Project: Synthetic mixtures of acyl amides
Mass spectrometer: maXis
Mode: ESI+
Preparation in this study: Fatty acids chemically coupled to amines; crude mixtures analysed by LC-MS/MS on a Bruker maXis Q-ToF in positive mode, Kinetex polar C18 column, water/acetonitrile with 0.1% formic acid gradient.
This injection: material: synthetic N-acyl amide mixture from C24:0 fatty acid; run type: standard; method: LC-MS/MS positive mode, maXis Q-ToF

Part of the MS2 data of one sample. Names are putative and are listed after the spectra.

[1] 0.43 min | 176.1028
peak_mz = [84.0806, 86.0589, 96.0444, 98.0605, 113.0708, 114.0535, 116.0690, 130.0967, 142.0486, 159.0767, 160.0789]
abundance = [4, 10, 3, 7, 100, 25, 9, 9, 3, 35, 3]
annotation = ["", "C4H8NO+ (loss of C2H6N2O2)", "C5H6NO+ (loss of CH8N2O2)", "", "C5H9N2O+ (loss of CH5NO2)", "", "", "", "", "C6H11N2O3+ (loss of NH3)", ""]
[2] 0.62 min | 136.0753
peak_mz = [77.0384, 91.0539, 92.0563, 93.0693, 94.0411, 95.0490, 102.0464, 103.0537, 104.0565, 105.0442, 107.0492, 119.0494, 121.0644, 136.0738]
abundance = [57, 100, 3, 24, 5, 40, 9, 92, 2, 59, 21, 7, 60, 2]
annotation = ["C6H5+ (loss of C2H5NO)", "C7H7+ (loss of CH3NO)", "", "C7H9+ (loss of HNCO)", "", "C6H7O+ (loss of C2H3N)", "", "", "", "", "C7H7O+ (loss of CH3N)", "C8H7O+ (loss of NH3)", "", "precursor"]
[3] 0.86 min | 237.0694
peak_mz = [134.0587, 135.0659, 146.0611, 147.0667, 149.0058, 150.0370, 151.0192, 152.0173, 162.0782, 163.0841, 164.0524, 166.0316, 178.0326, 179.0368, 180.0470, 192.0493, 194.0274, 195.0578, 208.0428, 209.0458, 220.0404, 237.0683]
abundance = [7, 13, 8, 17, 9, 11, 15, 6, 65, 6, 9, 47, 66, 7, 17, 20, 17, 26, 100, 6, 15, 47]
annotation = ["C8H8NO+ (loss of C3H5NOS)", "", "", "C9H9NO+•", "C8H5OS+ (loss of C3H8N2O)", "C8H8NS+ (loss of C3H5NO2)", "", "", "C9H10N2O+•", "", "C9H10NS+ (loss of C2H3NO2)", "C8H8NOS+ (loss of C3H5NO)", "", "", "C9H10NOS+ (loss of C2H3NO)", "", "C9H8NO2S+ (loss of C2H5N)", "C9H11N2OS+ (loss of C2H2O)", "C10H10NO2S+ (loss of CH3N)", "", "", "precursor"]
[4] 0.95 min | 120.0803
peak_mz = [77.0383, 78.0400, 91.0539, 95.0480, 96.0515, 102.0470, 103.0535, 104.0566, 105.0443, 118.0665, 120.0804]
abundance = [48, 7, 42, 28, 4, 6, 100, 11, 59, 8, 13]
annotation = ["C6H5+ (loss of C2H5N)", "", "C7H7+ (loss of CH3N)", "", "", "", "C8H7+ (loss of NH3)", "", "", "", "precursor"]
[5] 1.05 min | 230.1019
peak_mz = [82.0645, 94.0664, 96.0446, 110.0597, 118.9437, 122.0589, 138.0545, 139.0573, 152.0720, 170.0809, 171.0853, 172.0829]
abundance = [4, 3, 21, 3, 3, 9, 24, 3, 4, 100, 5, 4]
annotation = ["", "", "C5H6NO+ (loss of C5H10O4)", "", "", "C7H8NO+ (loss of C3H8O4)", "C7H8NO2+ (loss of C3H8O3)", "", "", "C8H12NO3+ (loss of C2H4O2)", "", ""]
[6] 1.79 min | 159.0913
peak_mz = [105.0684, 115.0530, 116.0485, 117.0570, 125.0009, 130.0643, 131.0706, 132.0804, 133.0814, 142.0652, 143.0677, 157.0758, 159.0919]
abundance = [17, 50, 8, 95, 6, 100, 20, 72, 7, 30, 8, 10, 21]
annotation = ["", "C9H7+ (loss of CH4N2)", "C8H6N+ (loss of C2H5N)", "C8H7N+•", "", "C9H8N+ (loss of CH3N)", "", "C9H10N+ (loss of HCN)", "", "C10H8N+ (loss of NH3)", "", "", "precursor"]
[7] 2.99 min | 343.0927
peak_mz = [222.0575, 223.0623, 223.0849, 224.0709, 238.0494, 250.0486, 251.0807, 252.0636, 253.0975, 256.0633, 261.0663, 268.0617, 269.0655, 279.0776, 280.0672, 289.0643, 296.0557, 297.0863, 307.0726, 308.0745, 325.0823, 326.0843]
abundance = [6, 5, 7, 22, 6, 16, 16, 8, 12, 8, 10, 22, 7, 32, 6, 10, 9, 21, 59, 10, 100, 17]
annotation = ["", "", "C14H11N2O+ (loss of C3H4O5)", "C14H10NO2+ (loss of C3H5NO4)", "C14H8NO3+ (loss of C3H7NO3)", "C15H8NO3+ (loss of C2H7NO3)", "C15H11N2O2+ (loss of C2H4O4)", "C15H10NO3+ (loss of C2H5NO3)", "C15H13N2O2+ (loss of C2H2O4)", "", "C16H9N2O2+ (loss of CH6O4)", "", "", "", "", "", "C16H10NO5+ (loss of CH5NO)", "C16H13N2O4+ (loss of CH2O2)", "", "", "C17H13N2O5+ (loss of H2O)", ""]
[8] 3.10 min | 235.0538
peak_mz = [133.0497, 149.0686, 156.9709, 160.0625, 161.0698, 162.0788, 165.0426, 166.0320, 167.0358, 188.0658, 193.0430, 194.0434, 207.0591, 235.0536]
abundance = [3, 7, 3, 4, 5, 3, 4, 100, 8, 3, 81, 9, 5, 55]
annotation = ["", "", "", "", "C9H9N2O+ (loss of C2H2OS)", "", "", "C8H8NOS+ (loss of C3H3NO)", "", "", "C9H9N2OS+ (loss of C2H2O)", "", "", "precursor"]
[9] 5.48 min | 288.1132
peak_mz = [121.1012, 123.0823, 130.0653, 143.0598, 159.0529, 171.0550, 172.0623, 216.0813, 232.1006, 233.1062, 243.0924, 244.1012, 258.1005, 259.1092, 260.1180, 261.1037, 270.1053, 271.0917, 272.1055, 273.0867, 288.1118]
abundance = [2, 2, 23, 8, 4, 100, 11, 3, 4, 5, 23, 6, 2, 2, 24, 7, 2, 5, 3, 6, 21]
annotation = ["", "", "C9H8N+ (loss of C9H6N2O)", "C9H7N2+ (loss of C9H7NO)", "", "C10H7N2O+ (loss of C8H7N)", "C10H8N2O+•", "", "", "C16H13N2+ (loss of C2HNO)", "", "", "", "", "C17H14N3+ (loss of CO)", "", "", "", "", "", "precursor"]
[10] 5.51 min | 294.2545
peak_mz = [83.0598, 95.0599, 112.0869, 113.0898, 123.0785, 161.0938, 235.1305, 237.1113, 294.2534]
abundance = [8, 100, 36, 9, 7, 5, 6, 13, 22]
annotation = ["C4H7N2+", "C5H7N2+ (loss of C12H25NO)", "C5H10N3+ (loss of C12H22O)", "", "", "", "", "", "precursor"]
[11] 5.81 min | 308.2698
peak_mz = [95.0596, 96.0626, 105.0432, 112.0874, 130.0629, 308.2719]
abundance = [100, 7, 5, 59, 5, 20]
annotation = ["C5H7N2+", "", "", "C5H10N3+ (loss of C13H24O)", "", "precursor"]
[12] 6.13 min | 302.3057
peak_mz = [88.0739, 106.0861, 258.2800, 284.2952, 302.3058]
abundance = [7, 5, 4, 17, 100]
annotation = ["", "", "", "C18H38NO+ (loss of H2O)", "precursor"]
[13] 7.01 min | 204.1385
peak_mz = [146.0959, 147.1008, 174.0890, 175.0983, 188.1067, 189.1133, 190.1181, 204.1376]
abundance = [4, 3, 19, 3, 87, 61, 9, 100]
annotation = ["C10H12N+ (loss of C3H6O)", "", "", "", "C12H14NO+ (loss of CH4)", "C12H15NO+•", "", "precursor"]
[14] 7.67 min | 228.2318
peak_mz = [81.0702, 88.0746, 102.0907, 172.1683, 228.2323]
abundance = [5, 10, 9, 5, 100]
annotation = ["C6H9+ (loss of C8H21NO)", "C4H10NO+ (loss of C10H20)", "C5H12NO+ (loss of C9H18)", "C10H22NO+ (loss of C4H8)", "precursor"]
[15] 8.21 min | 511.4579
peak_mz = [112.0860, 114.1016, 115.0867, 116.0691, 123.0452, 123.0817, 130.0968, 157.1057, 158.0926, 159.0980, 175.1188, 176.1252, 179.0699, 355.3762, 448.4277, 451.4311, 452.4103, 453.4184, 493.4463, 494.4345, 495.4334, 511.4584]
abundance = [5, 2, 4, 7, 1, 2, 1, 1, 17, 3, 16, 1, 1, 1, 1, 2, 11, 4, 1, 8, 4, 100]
annotation = ["C5H10N3+", "C5H12N3+", "C5H11N2O+", "", "", "", "C5H12N3O+", "", "C6H12N3O2+", "", "C6H15N4O2+", "", "C10H11O3+", "", "", "", "C28H54NO3+ (loss of CH5N3)", "", "C29H57N4O2+ (loss of H2O)", "", "", "precursor"]
[16] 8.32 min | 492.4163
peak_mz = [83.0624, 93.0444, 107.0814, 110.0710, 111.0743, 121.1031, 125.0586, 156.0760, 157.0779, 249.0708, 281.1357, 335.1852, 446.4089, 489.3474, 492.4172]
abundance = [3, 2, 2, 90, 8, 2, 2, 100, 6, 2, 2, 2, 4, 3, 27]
annotation = ["", "C5H5N2+", "", "C5H8N3+", "", "", "", "C6H10N3O2+", "", "", "", "", "C28H52N3O+ (loss of CH2O2)", "", "precursor"]
[17] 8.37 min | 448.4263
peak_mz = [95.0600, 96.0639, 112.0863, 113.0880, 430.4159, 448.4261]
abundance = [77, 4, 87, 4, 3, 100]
annotation = ["C5H7N2+", "", "C5H10N3+", "", "", "precursor"]
[18] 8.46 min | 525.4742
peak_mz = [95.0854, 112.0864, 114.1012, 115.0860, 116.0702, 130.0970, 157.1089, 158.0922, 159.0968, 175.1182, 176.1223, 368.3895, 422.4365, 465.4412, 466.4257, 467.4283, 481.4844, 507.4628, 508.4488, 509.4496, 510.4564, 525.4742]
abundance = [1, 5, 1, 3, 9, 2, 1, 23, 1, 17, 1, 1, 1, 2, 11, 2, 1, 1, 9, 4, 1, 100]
annotation = ["", "C5H10N3+", "", "C5H11N2O+", "C5H10NO2+", "C5H12N3O+", "", "C6H12N3O2+", "", "C6H15N4O2+", "", "", "", "C29H57N2O2+ (loss of CH4N2O)", "C29H56NO3+ (loss of CH5N3)", "", "", "", "", "", "", "precursor"]
[19] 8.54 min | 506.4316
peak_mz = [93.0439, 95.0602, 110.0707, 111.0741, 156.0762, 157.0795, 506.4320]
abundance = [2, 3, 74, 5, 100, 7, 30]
annotation = ["C5H5N2+", "C5H7N2+", "C5H8N3+", "", "C6H10N3O2+", "", "precursor"]
[20] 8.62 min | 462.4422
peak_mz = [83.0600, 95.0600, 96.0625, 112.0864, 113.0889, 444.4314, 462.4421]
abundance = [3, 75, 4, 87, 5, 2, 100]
annotation = ["", "C5H7N2+", "", "C5H10N3+", "", "", "precursor"]

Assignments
1 (176.1028): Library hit: Citrulline; C6H13N3O3; [M+H]+; NC(=O)NCCCC(N)C(=O)O.
2 (136.0753): Ion formula C8H10NO+; adduct and structure open. May be an in-source fragment.
3 (237.0694): Likely formula C11H12N2O2S ([M+H]+, ion C11H13N2O2S+).
4 (120.0803): Ion formula C8H10N+; adduct and structure open.
5 (230.1019): Ion formula C10H16NO5+; adduct and structure open.
6 (159.0913): Likely formula C10H10N2 ([M+H]+, ion C10H11N2+). Likely class: Indoles and derivatives.
Ranked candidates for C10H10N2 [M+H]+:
1,2,3,4-tetrahydropyrrolo[2,3-b]indole, c1ccc2c3c([nH]c2c1)NCC3 (0.39)
3-(aziridin-2-yl)-1H-indole, c1ccc2c(C3CN3)c[nH]c2c1 (0.10)
2-(1H-indol-3-yl)ethanimine, N=CCc1c[nH]c2ccccc12 (0.06)
none of these (0.45)
7 (343.0927): Likely formula C17H14N2O6 ([M+H]+, ion C17H15N2O6+).
8 (235.0538): Ion formula C11H11N2O2S+; adduct and structure open.
9 (288.1132): Likely formula C18H13N3O ([M+H]+, ion C18H14N3O+).
Ranked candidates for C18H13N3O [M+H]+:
O=C1Nc2c([nH]c3ccccc23)C1c1c[nH]c2ccccc12 (in silico) (0.15)
none of these (0.85)
10 (294.2545): Likely formula C17H31N3O ([M+H]+, ion C17H32N3O+). Likely class: Fatty Acyls.
11 (308.2698): Likely formula C18H33N3O ([M+H]+, ion C18H34N3O+).
12 (302.3057): Ion formula C18H40NO2+; adduct and structure open.
13 (204.1385): Likely formula C13H17NO ([M+H]+, ion C13H18NO+).
14 (228.2318): Likely formula C14H29NO ([M+H]+, ion C14H30NO+).
Ranked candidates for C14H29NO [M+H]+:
Tetradecanamide, CCCCCCCCCCCCCC(N)=O (0.21)
N-butyldecanamide, CCCCCCCCCC(=O)NCCCC (0.10)
none of these (0.69)
15 (511.4579): Likely formula C29H58N4O3 ([M+H]+, ion C29H59N4O3+). Likely class: Carboxylic acids and derivatives.
Ranked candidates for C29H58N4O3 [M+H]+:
Arg-C23:0, CCCCCCCCCCCCCCCCCCCCCCC(=O)NC(CCCNC(=N)N)C(=O)O (in silico) (0.11)
none of these (0.89)
16 (492.4163): C29H53N3O3, [M+H]+, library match (level 2). SMILES CCCCCCCCCCCCCCCCCCCCCCC(=O)NC(Cc1ncc[nH]1)C(=O)O The spectrum does not place double bonds or branches.
17 (448.4263): Likely formula C28H53N3O ([M+H]+, ion C28H54N3O+). Likely class: Fatty Acyls.
Ranked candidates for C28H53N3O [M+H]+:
histamine-C23:0, CCCCCCCCCCCCCCCCCCCCCCC(=O)NCCc1ncc[nH]1 (0.10)
none of these (0.90)
18 (525.4742): Likely formula C30H60N4O3 ([M+H]+, ion C30H61N4O3+). Likely class: Carboxylic acids and derivatives.
Ranked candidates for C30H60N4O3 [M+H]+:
CCCCCCCCCCCCCCCCCCCCCCCC(=O)NC(CCCNC(=N)N)C(=O)O (in silico) (0.11)
none of these (0.89)
19 (506.4316): C30H55N3O3, [M+H]+, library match (level 2). SMILES CCCCCCCCCCCCCCCCCCCCCCCC(=O)NC(Cc1ncc[nH]1)C(=O)O Chain, branch and double-bond positions are not determined.
20 (462.4422): Ion formula C29H56N3O+; adduct and structure open. Likely class: Fatty Acyls.
